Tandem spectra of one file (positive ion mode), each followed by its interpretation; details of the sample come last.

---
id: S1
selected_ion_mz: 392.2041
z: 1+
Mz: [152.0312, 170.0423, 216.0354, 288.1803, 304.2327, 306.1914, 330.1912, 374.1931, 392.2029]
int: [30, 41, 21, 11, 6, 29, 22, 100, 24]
ann: ["C5H7NNaO3+", "C5H9NNaO4+", null, "C14H26NO5+", null, "C14H28NO6+ (C5H3Na lost)", "C16H28NO6+ (C3H3Na lost)", "C19H29NNaO5+ (H2O lost)", "C19H31NNaO6+ precursor"]
Call: Ion C19H31NNaO6+, likely [M+Na]+ of C19H31NO6; structure open. Estimated probability 0.90. Observed at 4.2 min.

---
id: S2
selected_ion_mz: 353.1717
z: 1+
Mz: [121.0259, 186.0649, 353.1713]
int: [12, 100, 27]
ann: ["C5H6NaO2+", "C10H11NaO2+•", "C20H26NaO4+ precursor"]
Call: Composition C20H26NaO4+; not identified further. Another ion of the same compound would help confirm this. Estimated probability 0.98. Observed at 5.9 min.

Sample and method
Preparation in this study: LC-accurate mass MS/MS in positive ESI mode with a PFP column; mixtures of compound standards.
Sample metadata: method: positive ESI, PFP column; material: mixture of reference compounds (metabolites and exposome chemicals); run type: standard
Study: 2022 CASMI Contest - Raw Data
MassIVE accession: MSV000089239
